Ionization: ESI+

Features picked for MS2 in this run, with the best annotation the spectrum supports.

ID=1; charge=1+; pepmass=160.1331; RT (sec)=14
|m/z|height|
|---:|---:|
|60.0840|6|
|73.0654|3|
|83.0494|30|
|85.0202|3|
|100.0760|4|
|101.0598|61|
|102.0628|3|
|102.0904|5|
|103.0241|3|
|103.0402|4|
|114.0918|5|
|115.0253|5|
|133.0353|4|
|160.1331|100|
Ion formula C8H18NO2+; adduct and structure open.
Annotated peaks: m/z 73.0654 C4H9O+ loss of C4H9NO; m/z 83.0494 C5H7O+ loss of C3H11NO; m/z 100.0760 C5H10NO+ loss of C3H8O; m/z 101.0598 C5H9O2+ loss of C3H9N; m/z 102.0904 C5H12NO+ loss of C3H6O; m/z 114.0918 C6H12NO+ loss of C2H6O; m/z 160.1331 precursor

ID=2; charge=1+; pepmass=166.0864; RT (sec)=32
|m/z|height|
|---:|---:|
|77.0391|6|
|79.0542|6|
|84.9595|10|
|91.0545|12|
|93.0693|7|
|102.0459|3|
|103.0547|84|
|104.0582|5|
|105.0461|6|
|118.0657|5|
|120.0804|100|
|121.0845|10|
Phenylalanine, C9H11NO2, [M+H]+, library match (level 2). SMILES NC(Cc1ccccc1)C(=O)O A positional isomer or stereoisomer could give the same spectrum. (Carboxylic acids and derivatives).
Annotated peaks: m/z 79.0542 C6H7+ from *c1ccccc1; m/z 91.0545 C7H7+ benzyl/tropylium; m/z 93.0693 C7H9+ from *Cc1ccccc1; m/z 103.0547 C8H7+ loss of CH5NO2; m/z 120.0804 C8H10N+ phenylalanine immonium

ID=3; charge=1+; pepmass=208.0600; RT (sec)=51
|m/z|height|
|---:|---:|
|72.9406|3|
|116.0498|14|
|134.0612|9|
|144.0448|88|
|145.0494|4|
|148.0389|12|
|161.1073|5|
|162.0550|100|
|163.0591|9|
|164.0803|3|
Likely formula C10H9NO4 ([M+H]+, ion C10H10NO4+). Likely class: Indoles and derivatives.
Annotated peaks: m/z 116.0498 C8H6N+ loss of C2H4O4; m/z 134.0612 C8H8NO+ loss of C2H2O3; m/z 144.0448 C9H6NO+ loss of CH2O2 + H2O; m/z 148.0389 C8H6NO2+ loss of C2H4O2; m/z 162.0550 C9H8NO2+ loss of CH2O2
Ranked candidates for C10H9NO4 [M+H]+: 2-(7-hydroxy-2-oxo-1,3-dihydroindol-3-yl)acetic acid, O=C(O)CC1C(=O)Nc2c(O)cccc21 (14%); 2-(6-hydroxy-2-oxo-1,3-dihydroindol-3-yl)acetic acid, O=C(O)CC1C(=O)Nc2cc(O)ccc21 (5%); 2-(5-hydroxy-2-oxo-1,3-dihydroindol-3-yl)acetic acid, O=C(O)CC1C(=O)Nc2ccc(O)cc21 (in silico) (3%); something else (78%)

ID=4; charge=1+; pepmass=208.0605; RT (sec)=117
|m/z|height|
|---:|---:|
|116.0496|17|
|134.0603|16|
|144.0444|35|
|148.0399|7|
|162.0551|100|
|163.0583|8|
Likely formula C10H9NO4 ([M+H]+, ion C10H10NO4+).
Annotated peaks: m/z 116.0496 C8H6N+ loss of C2H4O4; m/z 134.0603 C8H8NO+ loss of C2H2O3; m/z 144.0444 C9H6NO+ loss of CH2O2 + H2O; m/z 148.0399 C8H6NO2+ loss of C2H4O2; m/z 162.0551 C9H8NO2+ loss of CH2O2
Ranked candidates for C10H9NO4 [M+H]+: 2-(7-hydroxy-2-oxo-1,3-dihydroindol-3-yl)acetic acid, O=C(O)CC1C(=O)Nc2c(O)cccc21 (14%); 2-(6-hydroxy-2-oxo-1,3-dihydroindol-3-yl)acetic acid, O=C(O)CC1C(=O)Nc2cc(O)ccc21 (5%); 2-(5-hydroxy-2-oxo-1,3-dihydroindol-3-yl)acetic acid, O=C(O)CC1C(=O)Nc2ccc(O)cc21 (in silico) (3%); something else (78%)

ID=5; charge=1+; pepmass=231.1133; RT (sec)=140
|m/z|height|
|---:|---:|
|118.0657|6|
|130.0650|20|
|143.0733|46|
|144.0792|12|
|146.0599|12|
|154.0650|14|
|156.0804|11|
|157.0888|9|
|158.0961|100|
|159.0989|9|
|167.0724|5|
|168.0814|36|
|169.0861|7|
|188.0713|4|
Tetrahydroharman-3-carboxylic acid, C13H14N2O2, [M+H]+, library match (level 2). SMILES CC1NC(C(=O)O)Cc2c1[nH]c1ccccc21.
Annotated peaks: m/z 118.0657 C8H8N+; m/z 130.0650 C9H8N+ indolylmethyl (quinolinium); m/z 146.0599 C9H8NO+ loss of C4H7NO; m/z 154.0650 C11H8N+ loss of C2H7NO2; m/z 156.0804 C11H10N+ loss of C2H5NO2; m/z 158.0961 C11H12N+ loss of C2H3NO2; m/z 168.0814 C12H10N+ loss of CH5NO2; m/z 188.0713 C11H10NO2+ loss of C2H5N

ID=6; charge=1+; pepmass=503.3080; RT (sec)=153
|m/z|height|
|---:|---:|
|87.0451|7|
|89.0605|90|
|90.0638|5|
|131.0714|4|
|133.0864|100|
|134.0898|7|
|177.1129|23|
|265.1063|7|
C22H46O12, seen as [M+H]+. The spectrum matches undecaethylene glycol, OCCOCCOCCOCCOCCOCCOCCOCCOCCOCCOCCO (MSI level 2). Compound class: Organooxygen compounds.
Annotated peaks: m/z 87.0451 C4H7O2+; m/z 89.0605 C4H9O2+ from *CCOCCO; m/z 131.0714 C6H11O3+; m/z 133.0864 C6H13O3+ from *CCOCCOCCO; m/z 177.1129 C8H17O4+ from *CCOCCOCCOCCO

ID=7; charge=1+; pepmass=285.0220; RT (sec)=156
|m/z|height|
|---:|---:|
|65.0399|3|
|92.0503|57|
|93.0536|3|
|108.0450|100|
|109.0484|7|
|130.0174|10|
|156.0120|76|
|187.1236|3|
C10H9ClN4O2S, seen as [M+H]+. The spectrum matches Sulfachloropyridazine, Nc1ccc(S(=O)(=O)Nc2ccc(Cl)nn2)cc1 (MSI level 2).
Annotated peaks: m/z 65.0399 C5H5+; m/z 92.0503 C6H6N+ from *c1ccc(N)cc1; m/z 108.0450 C6H6NO+; m/z 130.0174 C4H5ClN3+ from *Nc1ccc(Cl)nn1; m/z 156.0120 C6H6NO2S+ from *S(=O)(=O)c1ccc(N)cc1

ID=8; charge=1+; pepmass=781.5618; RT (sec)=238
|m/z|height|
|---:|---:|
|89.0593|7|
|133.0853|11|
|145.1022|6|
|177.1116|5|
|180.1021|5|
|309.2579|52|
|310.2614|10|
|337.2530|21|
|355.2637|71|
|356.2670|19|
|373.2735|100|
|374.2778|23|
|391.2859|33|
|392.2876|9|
Ion formula C48H77O8+; adduct and structure open. Likely class: Steroids and steroid derivatives.
Annotated peaks: m/z 145.1022 C11H13+; m/z 309.2579 C23H33+; m/z 337.2530 C24H33O+; m/z 355.2637 C24H35O2+; m/z 373.2735 C24H37O3+; m/z 391.2859 C24H39O4+

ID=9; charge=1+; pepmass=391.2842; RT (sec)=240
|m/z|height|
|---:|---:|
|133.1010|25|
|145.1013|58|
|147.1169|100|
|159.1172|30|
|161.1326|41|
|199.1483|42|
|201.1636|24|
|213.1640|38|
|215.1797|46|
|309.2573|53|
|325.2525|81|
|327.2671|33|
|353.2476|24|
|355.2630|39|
Level 3: C24H38O4 | [M+H]+ | 12-Ketolithocholic acid or isomer | CC(CCC(=O)O)C1CCC2C3CCC4CC(O)CCC4(C)C3CC(=O)C12C. Compound class: Lipids and lipid-like molecules > Steroids and steroid derivatives.
Annotated peaks: m/z 133.1010 C10H13+; m/z 145.1013 C11H13+; m/z 147.1169 C11H15+; m/z 159.1172 C12H15+; m/z 161.1326 C12H17+; m/z 199.1483 C15H19+; m/z 201.1636 C15H21+; m/z 213.1640 C16H21+; m/z 215.1797 C16H23+; m/z 309.2573 C23H33+ loss of CH6O4; m/z 327.2671 C23H35O+ loss of CH2O2 + H2O; m/z 355.2630 C24H35O2+ loss of 2 H2O

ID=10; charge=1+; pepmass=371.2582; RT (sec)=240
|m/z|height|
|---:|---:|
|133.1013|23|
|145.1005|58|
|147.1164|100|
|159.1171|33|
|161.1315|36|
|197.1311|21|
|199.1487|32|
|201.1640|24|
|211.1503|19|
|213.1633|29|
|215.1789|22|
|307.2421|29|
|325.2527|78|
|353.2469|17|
Ion formula C24H35O3+; adduct and structure open. Likely class: Steroids and steroid derivatives.
Annotated peaks: m/z 133.1013 C10H13+; m/z 145.1005 C11H13+; m/z 147.1164 C11H15+; m/z 159.1171 C12H15+; m/z 161.1315 C12H17+; m/z 197.1311 C15H17+; m/z 199.1487 C15H19+; m/z 201.1640 C15H21+; m/z 213.1633 C16H21+; m/z 215.1789 C16H23+; m/z 307.2421 C23H31+ loss of CH2O2 + H2O; m/z 325.2527 C23H33O+ loss of CH2O2; m/z 353.2469 C24H33O2+ loss of H2O

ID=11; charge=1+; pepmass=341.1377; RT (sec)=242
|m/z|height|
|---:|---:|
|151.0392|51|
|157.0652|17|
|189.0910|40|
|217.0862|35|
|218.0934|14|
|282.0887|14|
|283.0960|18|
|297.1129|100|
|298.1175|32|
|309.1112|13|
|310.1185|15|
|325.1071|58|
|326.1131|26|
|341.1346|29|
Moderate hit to alpha-guaiaconic acid, COc1cc(-c2oc(-c3ccc(O)c(OC)c3)c(C)c2C)ccc1O; C20H20O5 as [M+H]+. The formula is firmer than the structure. Belongs to Benzenoids > Phenols.
Annotated peaks: m/z 151.0392 C8H7O3+; m/z 189.0910 C12H13O2+; m/z 297.1129 C18H17O4+ loss of C2H4O; m/z 309.1112 C19H17O4+ loss of CH4O; m/z 325.1071 C19H17O5+ loss of CH4; m/z 341.1346 precursor

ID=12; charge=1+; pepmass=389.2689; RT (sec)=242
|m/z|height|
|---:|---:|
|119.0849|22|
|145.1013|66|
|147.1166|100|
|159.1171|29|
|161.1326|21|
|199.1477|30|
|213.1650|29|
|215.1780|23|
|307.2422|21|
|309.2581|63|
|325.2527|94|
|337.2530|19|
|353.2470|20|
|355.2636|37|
Ion formula C24H37O4+; adduct and structure open. Likely class: Steroids and steroid derivatives.
Annotated peaks: m/z 119.0849 C9H11+; m/z 145.1013 C11H13+; m/z 147.1166 C11H15+; m/z 159.1171 C12H15+; m/z 161.1326 C12H17+; m/z 199.1477 C15H19+; m/z 213.1650 C16H21+; m/z 215.1780 C16H23+; m/z 307.2422 C23H31+ loss of CH6O4; m/z 309.2581 C23H33+ loss of CH4O4; m/z 325.2527 C23H33O+ loss of CH2O2 + H2O; m/z 353.2470 C24H33O2+ loss of 2 H2O

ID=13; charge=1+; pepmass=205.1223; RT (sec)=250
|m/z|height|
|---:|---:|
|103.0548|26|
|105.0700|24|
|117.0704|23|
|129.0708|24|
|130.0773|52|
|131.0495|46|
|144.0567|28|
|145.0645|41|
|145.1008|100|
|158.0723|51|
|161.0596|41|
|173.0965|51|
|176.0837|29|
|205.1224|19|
Ion formula C13H17O2+; adduct and structure open.
Annotated peaks: m/z 103.0548 C8H7+; m/z 105.0700 C8H9+; m/z 117.0704 C9H9+ loss of C4H8O2; m/z 129.0708 C10H9+ loss of C3H8O2; m/z 131.0495 C9H7O+ loss of C4H10O; m/z 145.0645 C10H9O+ loss of C3H8O; m/z 145.1008 C11H13+ loss of C2H4O2; m/z 161.0596 C10H9O2+ loss of C3H8; m/z 173.0965 C12H13O+ loss of CH4O; m/z 205.1224 precursor

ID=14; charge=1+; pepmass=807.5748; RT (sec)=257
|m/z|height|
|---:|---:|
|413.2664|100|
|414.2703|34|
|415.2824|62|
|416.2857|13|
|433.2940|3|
Ion formula C48H80NaO8+; adduct and structure open. Likely class: Steroids and steroid derivatives.

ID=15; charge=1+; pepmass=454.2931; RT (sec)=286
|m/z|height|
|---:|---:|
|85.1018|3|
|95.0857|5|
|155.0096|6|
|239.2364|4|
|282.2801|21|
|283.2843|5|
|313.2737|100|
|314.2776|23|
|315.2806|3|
[M+H]+ of LPE 16:0, C21H44NO7P (rule-based lipid annotation).
Annotated peaks: m/z 95.0857 C7H11+; m/z 155.0096 C3H8O5P+; m/z 282.2801 C18H36NO+; m/z 313.2737 C19H37O3+

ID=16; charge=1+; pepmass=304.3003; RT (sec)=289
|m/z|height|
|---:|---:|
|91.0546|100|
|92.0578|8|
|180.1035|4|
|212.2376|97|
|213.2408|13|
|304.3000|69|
[M]+ of C21H38N: Benzododecinium, CCCCCCCCCCCC[N+](C)(C)Cc1ccccc1, or an isomer much like it. Likely class: Benzene and substituted derivatives.
Annotated peaks: m/z 91.0546 C7H7+; m/z 212.2376 C14H30N+ loss of C7H8; m/z 304.3000 precursor
Ranked candidates for C21H38N [M]+: Benzododecinium, CCCCCCCCCCCC[N+](C)(C)Cc1ccccc1 (95%); something else (5%)

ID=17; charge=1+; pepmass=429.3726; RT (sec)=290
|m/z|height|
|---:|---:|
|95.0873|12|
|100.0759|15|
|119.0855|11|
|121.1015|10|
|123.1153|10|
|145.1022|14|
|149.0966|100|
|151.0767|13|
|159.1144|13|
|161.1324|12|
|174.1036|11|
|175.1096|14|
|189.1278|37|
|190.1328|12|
Ion formula C29H49O2+; adduct and structure open.
Annotated peaks: m/z 119.0855 C9H11+; m/z 121.1015 C9H13+; m/z 145.1022 C11H13+; m/z 149.0966 C10H13O+; m/z 151.0767 C9H11O2+; m/z 161.1324 C12H17+; m/z 189.1278 C13H17O+

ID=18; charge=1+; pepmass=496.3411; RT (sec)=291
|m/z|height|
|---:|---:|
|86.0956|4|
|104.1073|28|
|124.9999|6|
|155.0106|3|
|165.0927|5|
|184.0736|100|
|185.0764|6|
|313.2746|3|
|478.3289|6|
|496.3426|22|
LPC 16:0, C24H50NO7P, [M+H]+; lysophosphatidylcholine by its class-specific fragments.
Annotated peaks: m/z 86.0956 C5H12N+; m/z 104.1073 C5H14NO+; m/z 124.9999 C2H6O4P+; m/z 184.0736 C5H15NO4P+; m/z 478.3289 C24H49NO6P+ loss of H2O; m/z 496.3426 precursor

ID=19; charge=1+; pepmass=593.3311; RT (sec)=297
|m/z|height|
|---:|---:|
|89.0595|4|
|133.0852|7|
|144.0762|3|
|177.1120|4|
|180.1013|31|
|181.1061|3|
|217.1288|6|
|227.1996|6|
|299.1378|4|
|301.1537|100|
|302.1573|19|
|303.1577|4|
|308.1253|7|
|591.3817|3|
Likely formula C33H44N4O6 ([M+H]+, ion C33H45N4O6+). Likely class: Tetrapyrroles and derivatives.
Annotated peaks: m/z 180.1013 C10H14NO2+; m/z 217.1288 C8H17N4O3+; m/z 227.1996 C14H27O2+; m/z 301.1537 C17H21N2O3+; m/z 308.1253 C14H18N3O5+
Ranked candidates for C33H44N4O6 [M+H]+: Urobilinogen, CCC1=C(C)C(Cc2[nH]c(Cc3[nH]c(CC4NC(=O)C(C)=C4CC)c(C)c3CCC(=O)O)c(CCC(=O)O)c2C)NC1=O (45%); something else (55%)

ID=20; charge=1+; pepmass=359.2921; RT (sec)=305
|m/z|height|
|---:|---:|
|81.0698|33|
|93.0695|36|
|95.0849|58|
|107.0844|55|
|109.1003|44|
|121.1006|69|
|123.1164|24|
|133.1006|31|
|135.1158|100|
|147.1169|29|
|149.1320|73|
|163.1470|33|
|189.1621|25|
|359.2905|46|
Ion formula C24H39O2+; adduct and structure open. Likely class: Steroids and steroid derivatives.
Annotated peaks: m/z 81.0698 C6H9+; m/z 93.0695 C7H9+; m/z 95.0849 C7H11+; m/z 107.0844 C8H11+; m/z 109.1003 C8H13+; m/z 121.1006 C9H13+; m/z 123.1164 C9H15+; m/z 133.1006 C10H13+; m/z 135.1158 C10H15+; m/z 147.1169 C11H15+; m/z 149.1320 C11H17+; m/z 163.1470 C12H19+; m/z 359.2905 precursor
